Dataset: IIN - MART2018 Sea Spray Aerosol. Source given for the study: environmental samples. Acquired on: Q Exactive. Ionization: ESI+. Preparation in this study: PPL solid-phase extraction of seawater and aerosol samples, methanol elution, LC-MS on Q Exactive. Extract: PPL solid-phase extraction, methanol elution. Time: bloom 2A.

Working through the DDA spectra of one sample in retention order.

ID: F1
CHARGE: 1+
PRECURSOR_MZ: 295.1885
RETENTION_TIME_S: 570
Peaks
221.116  1000 [C13H17O3+ (C4H10O lost)]
85.028  754 [C4H5O2+]
277.215  588
95.085  478 [C7H11+]
81.070  409 [C6H9+]
175.111  398 [C12H15O+]
109.101  367 [C8H13+]
121.100  366 [C9H13+]
139.111  356 [C9H15O+]
107.085  355 [C8H11+]
101.023  354 [C4H5O3+]
133.100  333 [C10H13+]
149.023  330 [C8H5O3+]
93.069  308 [C7H9+]
193.121  302 [C12H17O2+]
83.085  285 [C6H11+]
295.190  283 [precursor]
119.085  263 [C9H11+]
239.126  251 [C13H19O4+ (C4H8 lost)]
135.988  247
181.993  220
109.064  213 [C7H9O+]
135.116  210 [C10H15+]
123.080  206 [C8H11O+]
105.069  201 [C8H9+]
147.116  200 [C11H15+]
125.095  187 [C8H13O+]
137.095  180 [C9H13O+]
Annotation: The ion is C17H27O4+.

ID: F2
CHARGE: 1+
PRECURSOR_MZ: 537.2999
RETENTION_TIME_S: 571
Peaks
537.299  1000 [precursor]
519.290  617 [C27H44NaO8+ (H2O lost)]
429.259  153 [C24H38NaO5+]
303.191  99 [C17H28NaO3+]
321.201  75 [C17H30NaO4+]
393.186  65 [C19H30NaO7+]
117.054  47 [C5H9O3+]
447.269  39 [C24H40NaO6+ (C3H6O3 lost)]
107.085  38 [C8H11+]
95.085  38 [C7H11+]
309.129  35 [C14H22NaO6+]
109.101  33 [C8H13+]
81.070  32 [C6H9+]
385.269  31 [C23H38NaO3+]
121.100  30 [C9H13+]
119.085  30 [C9H11+]
159.065  29 [C7H11O4+]
93.069  25 [C7H9+]
501.272  24
167.104  24
133.101  23
105.069  22
85.064  21
145.101  21
109.064  21
147.116  20
259.167  20
97.064  20
Annotation: C27H46NaO9+; most likely C27H46O9 as [M+Na]+. No structure assigned.

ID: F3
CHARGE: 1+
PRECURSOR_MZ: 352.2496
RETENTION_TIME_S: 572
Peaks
334.239  1000 [C17H36NO3S+ (H2O lost)]
124.006  769 [C2H6NO3S+]
352.250  270 [precursor]
95.085  182 [C7H11+]
159.064  174 [C7H11O4+]
252.267  154 [C17H34N+ (H4O4S lost)]
81.070  146 [C6H9+]
109.101  145 [C8H13+]
105.995  109 [C2H4NO2S+]
83.085  73 [C6H11+]
123.116  62 [C9H15+]
97.101  55 [C7H13+]
275.111  54
85.101  23
238.251  23
137.132  20
Annotation: C17H38NO4S+; most likely C17H37NO4S as [M+H]+. No structure assigned. Class: Organic sulfonic acids and derivatives.
Chance of each structure for C17H37NO4S [M+H]+: Capnine, CC(C)CCCCCCCCCCCC(O)C(N)CS(=O)(=O)O (0.30); CCCCCCCCCCCCCCC(O)C(N)CS(=O)(=O)O (in silico) (0.08); none of these (0.62)

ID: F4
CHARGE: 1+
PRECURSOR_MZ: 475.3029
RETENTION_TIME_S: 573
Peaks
109.101  1000 [C8H13+]
95.085  741 [C7H11+]
107.085  701 [C8H11+]
81.070  579 [C6H9+]
145.100  555 [C11H13+]
93.069  508 [C7H9+]
105.069  492 [C8H9+]
109.064  464 [C7H9O+]
119.085  440 [C9H11+]
121.100  435 [C9H13+]
133.100  399 [C10H13+]
159.116  374 [C12H15+]
135.116  355 [C10H15+]
95.049  348 [C6H7O+]
123.116  300 [C9H15+]
475.307  292 [precursor]
135.080  287 [C9H11O+]
161.132  283 [C12H17+]
125.095  271 [C8H13O+]
147.116  265 [C11H15+]
111.080  265 [C7H11O+]
83.085  264 [C6H11+]
161.095  263 [C11H13O+]
131.085  245 [C10H11+]
137.131  218 [C10H17+]
137.095  217 [C9H13O+]
149.095  215 [C10H13O+]
185.131  212 [C14H17+]
Annotation: The ion is C28H43O6+.
Chance of each structure for C28H42O6 [M+H]+: Ambruticin, CCC1OC(C(C)=CC(C)C=CC2C(C)C2C=CC2OC(CC(=O)O)CC(O)C2O)CC=C1C (0.34); none of these (0.66)

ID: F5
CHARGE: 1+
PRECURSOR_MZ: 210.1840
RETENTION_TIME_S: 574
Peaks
210.184  1000 [precursor]
128.106  638 [C7H14NO+ (C6H10 lost)]
83.085  194 [C6H11+]
84.044  45 [C4H6NO+]
85.101  36 [C6H13+]
Annotation: The ion is C13H24NO+.

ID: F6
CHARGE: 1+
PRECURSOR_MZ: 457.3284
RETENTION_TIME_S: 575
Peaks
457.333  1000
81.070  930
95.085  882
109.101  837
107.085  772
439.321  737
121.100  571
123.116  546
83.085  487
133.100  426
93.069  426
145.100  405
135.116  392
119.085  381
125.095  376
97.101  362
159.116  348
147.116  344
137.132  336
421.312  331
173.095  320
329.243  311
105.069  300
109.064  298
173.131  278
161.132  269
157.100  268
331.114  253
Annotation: Not annotated.

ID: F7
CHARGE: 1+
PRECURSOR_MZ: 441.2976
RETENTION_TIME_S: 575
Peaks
95.085  1000 [C7H11+]
81.070  941 [C6H9+]
109.101  896 [C8H13+]
107.085  791 [C8H11+]
121.100  669 [C9H13+]
123.116  635 [C9H15+]
93.069  577 [C7H9+]
145.100  561 [C11H13+]
83.085  523 [C6H11+]
119.085  516 [C9H11+]
135.116  510 [C10H15+]
133.100  507 [C10H13+]
159.116  494 [C12H15+]
105.069  452 [C8H9+]
147.116  451 [C11H15+]
423.325  417
137.132  374 [C10H17+]
157.100  372 [C12H13+]
111.080  362 [C7H11O+]
423.280  358
161.132  346 [C12H17+]
173.095  340 [C12H13O+]
171.116  338 [C13H15+]
185.131  315 [C14H17+]
197.132  312 [C15H17+]
173.131  311 [C13H17+]
131.085  303 [C10H11+]
269.189  293 [C19H25O+]
Annotation: The ion is C28H41O4+.

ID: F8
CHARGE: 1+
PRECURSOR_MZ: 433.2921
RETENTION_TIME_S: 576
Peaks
143.069  1000 [C7H11O3+]
81.070  343 [C6H9+]
83.049  323 [C5H7O+]
95.085  312 [C7H11+]
109.101  253 [C8H13+]
107.085  223 [C8H11+]
121.100  208 [C9H13+]
125.059  202 [C7H9O2+]
135.116  202 [C10H15+]
97.064  193 [C6H9O+]
119.085  191 [C9H11+]
93.069  177 [C7H9+]
133.100  176 [C10H13+]
159.116  174 [C12H15+]
147.116  151 [C11H15+]
145.100  146 [C11H13+]
175.147  145 [C13H19+]
105.069  142 [C8H9+]
161.132  128 [C12H17+]
131.085  120 [C10H11+]
397.303  119
173.131  118 [C13H17+]
157.100  105 [C12H13+]
85.064  98 [C5H9O+]
123.116  98 [C9H15+]
109.064  97 [C7H9O+]
199.147  96 [C15H19+]
79.054  93 [C6H7+]
Annotation: The ion is C26H41O5+.

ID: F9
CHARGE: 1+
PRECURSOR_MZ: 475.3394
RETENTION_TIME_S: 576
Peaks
109.101  1000 [C8H13+]
81.070  909 [C6H9+]
95.085  862 [C7H11+]
107.085  735 [C8H11+]
121.100  703 [C9H13+]
159.116  505 [C12H15+]
93.069  493 [C7H9+]
123.116  486 [C9H15+]
145.100  469 [C11H13+]
83.085  468 [C6H11+]
135.116  459 [C10H15+]
119.085  455 [C9H11+]
97.101  439 [C7H13+]
133.100  436 [C10H13+]
147.116  381 [C11H15+]
105.069  353 [C8H9+]
173.131  337 [C13H17+]
137.132  291 [C10H17+]
125.095  289 [C8H13O+]
109.064  285 [C7H9O+]
171.115  281 [C13H15+]
161.132  276 [C12H17+]
111.080  275 [C7H11O+]
157.100  273 [C12H13+]
131.085  265 [C10H11+]
149.131  264 [C11H17+]
113.095  258 [C7H13O+]
127.111  254 [C8H15O+]
Annotation: The ion is C29H47O5+.

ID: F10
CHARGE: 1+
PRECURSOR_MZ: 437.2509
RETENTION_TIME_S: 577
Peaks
143.106  1000 [C8H15O2+]
125.095  948 [C8H13O+]
149.022  625 [C8H5O3+]
97.101  591 [C7H13+]
111.116  496 [C8H15+]
129.126  438 [C8H17O+]
83.085  187 [C6H11+]
107.085  94 [C8H11+]
167.033  82 [C8H7O4+]
81.069  53 [C6H9+]
95.085  31
109.100  28
85.064  21
79.054  21
161.116  21
Annotation: C24H37O7+; most likely C24H36O7 as [M+H]+. No structure assigned.

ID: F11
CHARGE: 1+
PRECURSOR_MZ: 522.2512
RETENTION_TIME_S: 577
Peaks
159.064  1000 [C7H11O4+]
329.158  402 [C16H25O7+]
445.204  253 [C21H33O10+ (C2H7NO2 lost)]
189.111  184 [C9H17O4+]
171.101  137 [C9H15O3+]
125.095  107 [C8H13O+]
227.126  89 [C12H19O4+]
287.147  71 [C14H23O6+]
269.136  69 [C14H21O5+]
109.101  65 [C8H13+]
97.101  62 [C7H13+]
107.085  52 [C8H11+]
117.054  49 [C5H9O3+]
109.028  45 [C6H5O2+]
153.090  44 [C9H13O2+]
135.080  35
81.070  34
93.069  32
95.085  24
79.054  20
Annotation: C23H40NO12+; most likely C23H36O12 as [M+NH4]+. No structure assigned. Class: Carboxylic acids and derivatives.

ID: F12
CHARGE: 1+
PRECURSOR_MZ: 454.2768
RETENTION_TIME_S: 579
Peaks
143.106  1000 [C8H15O2+]
125.095  970 [C8H13O+]
129.126  562 [C8H17O+]
149.022  524 [C8H5O3+]
111.116  417 [C8H15+]
97.101  383 [C7H13+]
83.085  153 [C6H11+]
107.085  132 [C8H11+]
167.033  100 [C8H7O4+]
81.070  89 [C6H9+]
109.100  71 [C8H13+]
127.111  58 [C8H15O+]
95.085  55 [C7H11+]
121.101  38
119.085  35
133.100  34
93.069  32
135.116  30
85.064  30
79.054  28
147.116  28
447.344  27
97.064  26
436.287  26
262.049  25
123.116  25
145.100  25
105.069  25
Annotation: Best ion formula, uncertain: C24H40NO7+.

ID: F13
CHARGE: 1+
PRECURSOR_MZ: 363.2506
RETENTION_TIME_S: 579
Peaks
187.074  1000 [C12H11O2+]
97.101  596 [C7H13+]
149.022  506 [C8H5O3+]
95.085  489 [C7H11+]
107.085  467 [C8H11+]
147.116  441 [C11H15+]
363.251  399 [precursor]
109.101  385 [C8H13+]
121.100  372 [C9H13+]
81.070  364 [C6H9+]
133.100  360 [C10H13+]
93.069  337 [C7H9+]
191.105  329 [C12H15O2+]
119.085  304 [C9H11+]
327.231  285 [C22H31O2+ (2 H2O lost)]
145.100  284 [C11H13+]
105.069  264 [C8H9+]
345.241  263 [C22H33O3+ (H2O lost)]
217.121  255 [C14H17O2+]
135.116  248 [C10H15+]
243.137  242
131.085  226 [C10H11+]
189.090  224 [C12H13O2+]
215.106  223
161.132  209 [C12H17+]
83.085  209 [C6H11+]
161.095  208 [C11H13O+]
159.116  208 [C12H15+]
Annotation: The ion is C22H35O4+.

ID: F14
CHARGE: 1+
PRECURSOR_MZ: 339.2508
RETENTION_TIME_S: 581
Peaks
109.100  1000 [C8H13+]
83.049  198 [C5H7O+]
153.090  181 [C9H13O2+]
177.126  167 [C12H17O+]
193.157  166 [C13H21O+]
235.168  120 [C15H23O2+]
95.085  111 [C7H11+]
137.095  95 [C9H13O+]
123.116  91 [C9H15+]
121.064  78 [C8H9O+]
151.111  77 [C10H15O+]
81.069  74 [C6H9+]
111.043  72 [C6H7O2+]
159.116  67 [C12H15+]
121.100  65 [C9H13+]
93.069  62 [C7H9+]
177.162  58 [C13H21+]
107.085  57 [C8H11+]
179.105  50 [C11H15O2+]
95.048  42 [C6H7O+]
119.085  41 [C9H11+]
111.080  37
155.105  35
109.064  34
133.100  33
135.079  28
135.116  26
125.095  24
Annotation: C20H35O4+; most likely C20H34O4 as [M+H]+. No structure assigned.

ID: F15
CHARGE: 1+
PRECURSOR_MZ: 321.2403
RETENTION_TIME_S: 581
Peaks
193.158  1000 [C13H21O+]
97.064  839 [C6H9O+]
321.239  599 [precursor]
109.101  594 [C8H13+]
137.095  487 [C9H13O+]
95.085  362 [C7H11+]
81.070  310 [C6H9+]
177.126  281 [C12H17O+]
107.085  259 [C8H11+]
119.085  257 [C9H11+]
303.230  240 [C20H31O2+ (H2O lost)]
151.111  227 [C10H15O+]
135.080  224 [C9H11O+]
121.100  223 [C9H13+]
155.106  221 [C9H15O2+]
123.116  220 [C9H15+]
93.069  220 [C7H9+]
159.116  212 [C12H15+]
161.132  185 [C12H17+]
147.116  173 [C11H15+]
127.075  171 [C7H11O2+]
109.064  170 [C7H9O+]
133.100  169 [C10H13+]
85.064  152 [C5H9O+]
99.080  138 [C6H11O+]
95.049  132 [C6H7O+]
245.189  127 [C17H25O+ (C3H8O2 lost)]
135.116  124 [C10H15+]
Annotation: The ion is C20H33O3+.

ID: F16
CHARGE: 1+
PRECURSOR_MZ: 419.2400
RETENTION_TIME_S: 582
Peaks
125.095  1000 [C8H13O+]
149.022  446 [C8H5O3+]
107.085  273 [C8H11+]
81.070  149 [C6H9+]
129.127  72 [C8H17O+]
109.101  67 [C8H13+]
111.116  58 [C8H15+]
419.237  56 [precursor]
143.106  55 [C8H15O2+]
95.085  54 [C7H11+]
97.101  54 [C7H13+]
121.100  47 [C9H13+]
133.100  46 [C10H13+]
93.069  44 [C7H9+]
83.049  43 [C5H7O+]
119.085  42 [C9H11+]
167.033  40 [C8H7O4+]
83.085  39
105.069  38
79.054  38
109.064  38
213.090  37
145.100  32
135.079  32
159.116  31
85.064  31
99.080  28
147.116  28
Annotation: Best ion formula, uncertain: C24H35O6+.

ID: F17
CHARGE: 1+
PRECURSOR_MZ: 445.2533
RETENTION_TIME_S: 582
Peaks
445.253  1000 [precursor]
317.134  166 [C16H22NaO5+]
169.119  122 [C8H18NaO2+]
189.015  51 [C8H6NaO4+]
171.004  19
95.085  18 [C7H11+]
109.101  18 [C8H13+]
81.070  17 [C6H9+]
117.054  15 [C5H9O3+]
107.085  14 [C8H11+]
123.116  13 [C9H15+]
121.100  12 [C9H13+]
83.085  12 [C6H11+]
133.100  11 [C10H13+]
119.085  10 [C9H11+]
93.069  10 [C7H9+]
105.069  10 [C8H9+]
145.100  10 [C11H13+]
147.116  9 [C11H15+]
159.116  9 [C12H15+]
135.116  8 [C10H15+]
427.327  8
171.115  7 [C13H15+]
149.132  7 [C11H17+]
157.100  7
97.100  6
161.132  6
427.269  6
Annotation: C24H38NaO6+; most likely C24H38O6 as [M+Na]+. No structure assigned.
Chance of each structure for C24H38O6 [M+Na]+: bis(8-hydroxyoctyl) benzene-1,2-dicarboxylate, O=C(OCCCCCCCCO)c1ccccc1C(=O)OCCCCCCCCO (0.21); none of these (0.79)

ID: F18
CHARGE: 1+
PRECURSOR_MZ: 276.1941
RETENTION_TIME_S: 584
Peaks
161.095  1000 [C11H13O+]
276.195  491 [precursor]
234.184  406 [C15H24NO+ (C2H2O lost)]
203.105  308 [C13H15O2+ (C4H11N lost)]
217.158  290 [C15H21O+ (C2H5NO lost)]
220.132  181 [C13H18NO2+ (C4H8 lost)]
259.168  174 [C17H23O2+ (NH3 lost)]
160.068  124
231.173  110 [C16H23O+ (CH3NO lost)]
175.111  92 [C12H15O+]
159.064  87
133.101  76 [C10H13+]
95.085  75 [C7H11+]
189.162  69 [C14H21+ (C3H5NO2 lost)]
258.190  62
189.126  57 [C13H17O+ (C4H9NO lost)]
171.115  56 [C13H15+]
161.131  56 [C12H17+]
213.163  55 [C16H21+ (CH5NO2 lost)]
119.085  54 [C9H11+]
105.069  53 [C8H9+]
160.119  51
134.103  50
177.126  49 [C12H17O+ (C5H9NO lost)]
162.134  49
107.085  48 [C8H11+]
121.100  47 [C9H13+]
81.069  47 [C6H9+]
Annotation: The ion is C17H26NO2+.

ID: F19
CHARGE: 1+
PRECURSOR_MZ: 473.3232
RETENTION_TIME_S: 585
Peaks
269.188  1000 [C19H25O+]
81.070  921 [C6H9+]
109.101  873 [C8H13+]
95.085  863 [C7H11+]
107.085  786 [C8H11+]
173.131  680 [C13H17+]
121.100  678 [C9H13+]
83.085  542 [C6H11+]
97.064  534 [C6H9O+]
119.085  500 [C9H11+]
93.069  499 [C7H9+]
133.100  496 [C10H13+]
123.116  490 [C9H15+]
109.064  486 [C7H9O+]
145.100  447 [C11H13+]
159.116  441 [C12H15+]
161.132  427 [C12H17+]
135.116  427 [C10H15+]
147.116  424 [C11H15+]
137.132  364 [C10H17+]
97.101  349 [C7H13+]
105.069  349 [C8H9+]
131.085  345 [C10H11+]
123.080  340 [C8H11O+]
437.296  325
171.116  308 [C13H15+]
185.116  299 [C10H17O3+]
455.352  299
Annotation: The ion is C29H45O5+.

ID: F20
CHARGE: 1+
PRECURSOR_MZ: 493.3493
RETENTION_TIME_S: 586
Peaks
241.142  1000 [C13H21O4+]
109.100  776 [C8H13+]
123.116  428 [C9H15+]
81.069  395 [C6H9+]
121.100  364 [C9H13+]
177.126  333 [C12H17O+]
107.085  329 [C8H11+]
223.131  320 [C13H19O3+]
113.095  311 [C7H13O+]
95.085  298 [C7H11+]
159.116  295 [C12H15+]
93.069  293 [C7H9+]
127.111  243 [C8H15O+]
195.137  235 [C12H19O2+]
135.116  234 [C10H15+]
279.230  221 [C18H31O2+]
133.100  206 [C10H13+]
155.069  200 [C8H11O3+]
475.340  196 [C29H47O5+ (H2O lost)]
120.080  188
173.131  184 [C13H17+]
125.095  182 [C8H13O+]
177.162  176 [C13H21+]
119.085  171 [C9H11+]
149.132  167 [C11H17+]
243.209  159 [C18H27+]
97.101  154 [C7H13+]
261.219  148 [C18H29O+]
Annotation: Level 4: C29H49O6+.
